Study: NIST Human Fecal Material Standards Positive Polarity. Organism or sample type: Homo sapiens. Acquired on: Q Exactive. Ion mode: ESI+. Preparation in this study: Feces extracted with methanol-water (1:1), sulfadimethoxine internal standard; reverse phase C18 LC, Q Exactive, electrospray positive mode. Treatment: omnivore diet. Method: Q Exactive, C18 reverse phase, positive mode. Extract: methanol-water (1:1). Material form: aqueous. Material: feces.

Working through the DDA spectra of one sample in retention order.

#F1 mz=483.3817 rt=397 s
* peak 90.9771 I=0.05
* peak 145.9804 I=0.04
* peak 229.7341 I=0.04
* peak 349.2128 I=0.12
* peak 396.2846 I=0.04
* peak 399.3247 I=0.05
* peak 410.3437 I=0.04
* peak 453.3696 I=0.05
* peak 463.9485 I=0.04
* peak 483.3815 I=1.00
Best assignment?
No annotation.

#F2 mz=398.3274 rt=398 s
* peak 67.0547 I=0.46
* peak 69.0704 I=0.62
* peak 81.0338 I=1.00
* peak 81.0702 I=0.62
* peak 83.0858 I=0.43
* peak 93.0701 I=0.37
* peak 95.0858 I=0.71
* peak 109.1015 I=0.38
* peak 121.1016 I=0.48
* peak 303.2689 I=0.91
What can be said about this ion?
C23H44NO4+; most likely C23H40O4 as [M+NH4]+. No structure assigned.
Annotated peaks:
  67.0547: C5H7+
  69.0704: C5H9+
  81.0338: C5H5O+
  81.0702: C6H9+
  83.0858: C6H11+
  93.0701: C7H9+
  95.0858: C7H11+
  109.1015: C8H13+
  121.1016: C9H13+
  303.2689: C21H35O+
Possible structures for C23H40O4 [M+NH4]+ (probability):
  Persin, CCCCCC=CCC=CCCCCCCCC(=O)CC(O)COC(C)=O, p=0.20
  other, p=0.80

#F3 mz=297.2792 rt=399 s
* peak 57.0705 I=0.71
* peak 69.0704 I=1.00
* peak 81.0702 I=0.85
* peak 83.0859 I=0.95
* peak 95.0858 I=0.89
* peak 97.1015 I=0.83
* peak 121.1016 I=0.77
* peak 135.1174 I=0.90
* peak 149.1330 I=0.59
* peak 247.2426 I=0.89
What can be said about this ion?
Composition C19H37O2+; not identified further.
Annotated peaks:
  57.0705: C4H9+
  69.0704: C5H9+
  81.0702: C6H9+
  83.0859: C6H11+
  95.0858: C7H11+
  97.1015: C7H13+
  121.1016: C9H13+
  135.1174: C10H15+
  149.1330: C11H17+
  247.2426: C18H31+

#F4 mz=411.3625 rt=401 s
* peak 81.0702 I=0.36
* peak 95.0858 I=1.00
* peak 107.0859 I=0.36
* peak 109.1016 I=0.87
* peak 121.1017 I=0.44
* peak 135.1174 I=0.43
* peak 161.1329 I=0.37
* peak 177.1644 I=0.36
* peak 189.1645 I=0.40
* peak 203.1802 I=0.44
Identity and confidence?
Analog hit: Beta-Boswellic acid | CC1CCC2(C)CCC3(C)C(=CCC4C5(C)CCC(O)C(C)(C(=O)O)C5CCC43C)C2C1C | [M+H-H2O]+ | delta -27.9949 | -CO. That gives C29H47O+. Treat the relationship as a lead only.
Annotated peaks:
  81.0702: C6H9+
  95.0858: C7H11+
  107.0859: C8H11+
  109.1016: C8H13+
  121.1017: C9H13+
  135.1174: C10H15+
  161.1329: C12H17+
  177.1644: C13H21+
  189.1645: C14H21+
  203.1802: C15H23+

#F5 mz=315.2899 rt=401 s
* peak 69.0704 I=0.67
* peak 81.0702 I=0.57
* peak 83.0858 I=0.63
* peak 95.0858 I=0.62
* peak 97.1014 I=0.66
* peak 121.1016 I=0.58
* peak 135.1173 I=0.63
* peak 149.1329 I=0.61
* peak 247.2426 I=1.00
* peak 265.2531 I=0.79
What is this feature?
C19H39O3+; most likely C19H38O3 as [M+H]+. No structure assigned. Class: Fatty Acyls.
Annotated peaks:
  69.0704: C5H9+
  81.0702: C6H9+
  83.0858: C6H11+
  95.0858: C7H11+
  97.1014: C7H13+
  121.1016: C9H13+
  135.1173: C10H15+
  149.1329: C11H17+
  247.2426: C18H31+
  265.2531: C18H33O+

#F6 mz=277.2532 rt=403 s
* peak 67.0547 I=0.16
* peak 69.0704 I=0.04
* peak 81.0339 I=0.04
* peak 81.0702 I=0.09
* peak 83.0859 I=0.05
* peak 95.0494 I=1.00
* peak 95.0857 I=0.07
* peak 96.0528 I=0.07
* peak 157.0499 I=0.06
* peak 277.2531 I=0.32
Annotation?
Composition C19H33O+; not identified further.
Annotated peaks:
  67.0547: C5H7+
  69.0704: C5H9+
  81.0339: C5H5O+
  81.0702: C6H9+
  83.0859: C6H11+
  95.0494: C6H7O+
  95.0857: C7H11+
  277.2531: C19H33O+ precursor
Possible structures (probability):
  1-(furan-2-yl)pentadecan-1-ol, CCCCCCCCCCCCCCC(O)c1ccco1 as [M+H-H2O]+, p=0.08
  2-[(E)-pentadec-1-enyl]furan, CCCCCCCCCCCCCC=Cc1ccco1 as [M+H]+, p=0.06
  other, p=0.86

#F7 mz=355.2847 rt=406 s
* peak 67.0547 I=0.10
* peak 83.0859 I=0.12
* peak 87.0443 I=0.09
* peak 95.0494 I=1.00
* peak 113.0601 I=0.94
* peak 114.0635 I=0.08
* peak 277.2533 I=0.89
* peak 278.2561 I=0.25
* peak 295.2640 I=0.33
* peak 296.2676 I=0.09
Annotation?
C21H39O4+; most likely C21H38O4 as [M+H]+. No structure assigned.
Annotated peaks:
  67.0547: C5H7+
  83.0859: C6H11+
  87.0443: C4H7O2+
  95.0494: C6H7O+
  113.0601: C6H9O2+
  277.2533: C19H33O+
  295.2640: C19H35O2+
Possible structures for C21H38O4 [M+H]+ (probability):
  Persenone B, CCCCCCCCCCCCCC=CC(=O)CC(O)COC(C)=O, p=0.38
  [(2R,3R,4R)-2-methyl-5-oxo-4-tetradecyloxolan-3-yl] acetate, CCCCCCCCCCCCCCC1C(=O)OC(C)C1OC(C)=O, p=0.04
  7-(2-hydroxytetradecyl)-2,6-dioxabicyclo[3.3.1]nonan-3-one, CCCCCCCCCCCCC(O)CC1CC2CC(CC(=O)O2)O1, p=0.03
  other, p=0.55

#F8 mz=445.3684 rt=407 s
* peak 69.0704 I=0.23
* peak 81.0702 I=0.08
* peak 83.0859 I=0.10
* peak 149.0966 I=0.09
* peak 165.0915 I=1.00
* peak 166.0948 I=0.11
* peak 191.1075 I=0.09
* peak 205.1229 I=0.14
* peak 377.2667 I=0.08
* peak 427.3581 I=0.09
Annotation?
C29H49O3+; most likely C29H48O3 as [M+H]+. No structure assigned.
Annotated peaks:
  69.0704: C5H9+
  81.0702: C6H9+
  83.0859: C6H11+
  149.0966: C10H13O+
  165.0915: C10H13O2+
  191.1075: C12H15O2+
  205.1229: C13H17O2+
  427.3581: C29H47O2+
Possible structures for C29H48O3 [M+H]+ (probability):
  Cc1c(C)c2c(c(C)c1O)CC(=O)C(C)(CCCC(C)CCCC(C)CCCC(C)C)O2, p=0.17
  Cc1c(C)c2c(c(C)c1O)CCC(C)(CCCC(C)CCCC(C)CCCC1(C)CO1)O2 (in silico), p=0.06
  other, p=0.77

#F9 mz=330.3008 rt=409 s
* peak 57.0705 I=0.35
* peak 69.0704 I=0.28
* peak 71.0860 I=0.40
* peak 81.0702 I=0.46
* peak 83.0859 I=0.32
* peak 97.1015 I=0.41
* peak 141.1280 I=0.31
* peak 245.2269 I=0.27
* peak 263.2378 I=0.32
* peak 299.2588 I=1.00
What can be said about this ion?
Composition C19H40NO3+; not identified further.
Annotated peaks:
  57.0705: C4H9+
  69.0704: C5H9+
  71.0860: C5H11+
  81.0702: C6H9+
  83.0859: C6H11+
  97.1015: C7H13+
  141.1280: C9H17O+
  245.2269: C18H29+
  263.2378: C18H31O+
  299.2588: C18H35O3+

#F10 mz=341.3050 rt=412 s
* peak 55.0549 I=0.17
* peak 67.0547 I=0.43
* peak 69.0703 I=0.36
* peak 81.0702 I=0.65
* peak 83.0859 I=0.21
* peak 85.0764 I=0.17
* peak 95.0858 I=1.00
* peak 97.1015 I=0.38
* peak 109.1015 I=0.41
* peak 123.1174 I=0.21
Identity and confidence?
Composition C21H41O3+; not identified further.
Annotated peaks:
  55.0549: C4H7+
  67.0547: C5H7+
  69.0703: C5H9+
  81.0702: C6H9+
  83.0859: C6H11+
  95.0858: C7H11+
  97.1015: C7H13+
  109.1015: C8H13+
  123.1174: C9H15+
Possible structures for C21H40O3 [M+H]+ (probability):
  (2-heptadec-8-enyl-1,3-dioxolan-4-yl)methanol, CCCCCCCCC=CCCCCCCCC1OCC(CO)O1, p=0.14
  other, p=0.86

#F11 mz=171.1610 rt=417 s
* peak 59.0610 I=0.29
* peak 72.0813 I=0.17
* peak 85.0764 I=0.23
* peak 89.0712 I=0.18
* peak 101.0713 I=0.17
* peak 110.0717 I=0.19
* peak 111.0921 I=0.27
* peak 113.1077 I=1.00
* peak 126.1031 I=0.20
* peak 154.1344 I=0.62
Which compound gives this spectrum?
Composition C8H19N4+; not identified further.
Annotated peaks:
  59.0610: C2H7N2+
  72.0813: C4H10N+
  85.0764: C4H9N2+
  111.0921: C6H11N2+
  113.1077: C6H13N2+
  126.1031: C6H12N3+
  154.1344: C8H16N3+

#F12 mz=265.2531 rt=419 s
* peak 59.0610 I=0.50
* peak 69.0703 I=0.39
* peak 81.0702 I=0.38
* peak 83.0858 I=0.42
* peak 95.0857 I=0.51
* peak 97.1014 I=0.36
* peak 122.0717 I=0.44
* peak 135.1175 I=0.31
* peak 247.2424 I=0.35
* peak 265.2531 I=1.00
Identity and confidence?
Composition C18H33O+; not identified further.
Annotated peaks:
  69.0703: C5H9+
  81.0702: C6H9+
  83.0858: C6H11+
  95.0857: C7H11+
  97.1014: C7H13+
  135.1175: C10H15+
  247.2424: C18H31+
  265.2531: C18H33O+ precursor

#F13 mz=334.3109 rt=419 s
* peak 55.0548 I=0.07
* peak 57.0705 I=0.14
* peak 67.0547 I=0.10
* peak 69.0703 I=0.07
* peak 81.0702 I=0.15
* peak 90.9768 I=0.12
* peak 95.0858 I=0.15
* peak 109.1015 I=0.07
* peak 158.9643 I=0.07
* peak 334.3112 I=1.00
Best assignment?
Composition C22H40NO+; not identified further.
Annotated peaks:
  55.0548: C4H7+
  57.0705: C4H9+
  67.0547: C5H7+
  69.0703: C5H9+
  81.0702: C6H9+
  95.0858: C7H11+
  109.1015: C8H13+
  334.3112: C22H40NO+ precursor

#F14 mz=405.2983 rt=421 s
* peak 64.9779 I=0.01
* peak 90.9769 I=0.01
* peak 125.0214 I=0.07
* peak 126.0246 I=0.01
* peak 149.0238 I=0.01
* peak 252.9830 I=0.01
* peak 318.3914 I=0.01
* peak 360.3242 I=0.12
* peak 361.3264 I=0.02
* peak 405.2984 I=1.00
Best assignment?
Not annotated.

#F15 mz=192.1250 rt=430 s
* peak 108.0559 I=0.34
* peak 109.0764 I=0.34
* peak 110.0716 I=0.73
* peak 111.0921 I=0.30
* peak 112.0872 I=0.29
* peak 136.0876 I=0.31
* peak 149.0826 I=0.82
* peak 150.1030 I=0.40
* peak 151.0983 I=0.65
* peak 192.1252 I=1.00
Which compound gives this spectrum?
Best ion formula, uncertain: C9H14N5+.
Annotated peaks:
  108.0559: C5H6N3+
  109.0764: C6H9N2+
  110.0716: C5H8N3+
  111.0921: C6H11N2+
  112.0872: C5H10N3+
  136.0876: C7H10N3+
  149.0826: C7H9N4+
  150.1030: C8H12N3+
  151.0983: C7H11N4+
  192.1252: C9H14N5+ precursor
